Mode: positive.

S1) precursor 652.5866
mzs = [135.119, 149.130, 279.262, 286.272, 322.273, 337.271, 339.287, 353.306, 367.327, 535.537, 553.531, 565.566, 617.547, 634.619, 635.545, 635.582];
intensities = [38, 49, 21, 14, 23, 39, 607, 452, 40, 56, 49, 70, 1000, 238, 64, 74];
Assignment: Lipid: DG 18:1_19:1 (C40H74O5, [M+NH4]+). Double-bond positions are not determined. RT 8.2 min.
Annotated peaks: 353.306 C22H41O3+ | 617.547 C40H73O4+ (H2O + NH3 lost)

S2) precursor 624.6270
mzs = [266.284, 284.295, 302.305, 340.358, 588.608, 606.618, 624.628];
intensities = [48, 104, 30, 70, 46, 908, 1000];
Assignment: Lipid Cer 40:0;O2 (C40H81NO3, [M+H]+); chains and positions are not fixed. RT 8.5 min.
Annotated peaks: 266.284 C18H36N+ | 284.295 C18H38NO+ | 340.358 C22H46NO+ | 588.608 C40H78NO+ (2 H2O lost) | 606.618 C40H80NO2+ (H2O lost) | 624.628 C40H82NO3+ precursor

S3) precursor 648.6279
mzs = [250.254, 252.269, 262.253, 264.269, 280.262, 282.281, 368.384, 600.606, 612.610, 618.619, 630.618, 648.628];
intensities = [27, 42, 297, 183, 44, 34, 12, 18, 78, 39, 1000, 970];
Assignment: Likely formula C42H81NO3 ([M+H]+, ion C42H82NO3+). Class: Sphingolipids. RT 8.6 min.
Annotated peaks: 252.269 C17H34N+ | 262.253 C18H32N+ | 264.269 C18H34N+ | 280.262 C18H34NO+ | 612.610 C42H78NO+ (2 H2O lost) | 630.618 C42H80NO2+ (H2O lost) | 648.628 C42H82NO3+ precursor

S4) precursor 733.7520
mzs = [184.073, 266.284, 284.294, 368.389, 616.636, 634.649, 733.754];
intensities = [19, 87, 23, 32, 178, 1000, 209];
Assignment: Precursor ion composition C48H97N2O2+; no structure assigned. RT 8.9 min.
Annotated peaks: 266.284 C18H36N+ | 616.636 C42H82NO+ | 634.649 C42H84NO2+ (C6H13N lost) | 733.754 C48H97N2O2+ precursor

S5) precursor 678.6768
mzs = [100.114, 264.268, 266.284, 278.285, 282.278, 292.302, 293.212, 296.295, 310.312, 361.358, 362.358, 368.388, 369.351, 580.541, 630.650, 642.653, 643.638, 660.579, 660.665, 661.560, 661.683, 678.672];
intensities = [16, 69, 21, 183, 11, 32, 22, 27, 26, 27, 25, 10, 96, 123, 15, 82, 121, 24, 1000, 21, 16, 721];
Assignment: Likely formula C44H87NO3 ([M+H]+, ion C44H88NO3+). RT 9.1 min.
Annotated peaks: 264.268 C18H34N+ | 278.285 C19H36N+ | 369.351 C27H45+ | 642.653 C44H84NO+ (2 H2O lost) | 643.638 C44H83O2+ (H2O + NH3 lost) | 660.665 C44H86NO2+ (H2O lost) | 678.672 C44H88NO3+ precursor

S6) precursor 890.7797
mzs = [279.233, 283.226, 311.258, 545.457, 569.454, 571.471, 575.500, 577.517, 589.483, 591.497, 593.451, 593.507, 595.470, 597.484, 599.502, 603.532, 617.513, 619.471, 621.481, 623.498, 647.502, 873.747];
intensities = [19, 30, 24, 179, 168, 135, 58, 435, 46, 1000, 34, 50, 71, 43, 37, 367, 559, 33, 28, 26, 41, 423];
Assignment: The ion is C55H104NO7+. Class: Glycerolipids. RT 9.5 min.
Annotated peaks: 545.457 C35H61O4+ | 577.517 C37H69O4+ | 589.483 C37H65O5+ | 591.497 C37H67O5+ | 603.532 C39H71O4+ | 617.513 C39H69O5+

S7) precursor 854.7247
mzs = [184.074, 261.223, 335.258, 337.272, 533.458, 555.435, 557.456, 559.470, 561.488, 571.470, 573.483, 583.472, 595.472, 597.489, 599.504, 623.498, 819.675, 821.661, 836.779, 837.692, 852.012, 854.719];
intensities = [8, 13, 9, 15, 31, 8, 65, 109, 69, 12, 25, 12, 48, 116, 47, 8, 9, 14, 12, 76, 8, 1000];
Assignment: The ion is C54H96NO6+. Class: Glycerolipids. RT 9.7 min.
Annotated peaks: 261.223 C18H29O+ | 335.258 C21H35O3+ | 337.272 C21H37O3+ | 533.458 C34H61O4+ | 557.456 C36H61O4+ | 559.470 C36H63O4+ | 561.488 C36H65O4+ | 571.470 C37H63O4+ | 583.472 C38H63O4+ | 595.472 C39H63O4+ | 597.489 C39H65O4+ | 599.504 C39H67O4+ | 854.719 C54H96NO6+ precursor

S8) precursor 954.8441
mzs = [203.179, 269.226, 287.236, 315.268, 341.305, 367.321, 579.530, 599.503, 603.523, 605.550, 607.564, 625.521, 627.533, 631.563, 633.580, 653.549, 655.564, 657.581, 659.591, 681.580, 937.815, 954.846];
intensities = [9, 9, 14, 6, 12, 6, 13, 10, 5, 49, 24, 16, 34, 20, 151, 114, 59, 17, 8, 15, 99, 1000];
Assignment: The ion is C61H112NO6+. Class: Glycerolipids. RT 10.7 min.
Annotated peaks: 203.179 C15H23+ | 269.226 C20H29+ | 287.236 C20H31O+ | 341.305 C21H41O3+ | 599.503 C39H67O4+ | 605.550 C39H73O4+ | 607.564 C39H75O4+ | 625.521 C41H69O4+ | 627.533 C41H71O4+ | 631.563 C41H75O4+ | 633.580 C41H77O4+ | 653.549 C43H73O4+ | 655.564 C43H75O4+ | 657.581 C43H77O4+ | 681.580 C45H77O4+ | 954.846 C61H112NO6+ precursor

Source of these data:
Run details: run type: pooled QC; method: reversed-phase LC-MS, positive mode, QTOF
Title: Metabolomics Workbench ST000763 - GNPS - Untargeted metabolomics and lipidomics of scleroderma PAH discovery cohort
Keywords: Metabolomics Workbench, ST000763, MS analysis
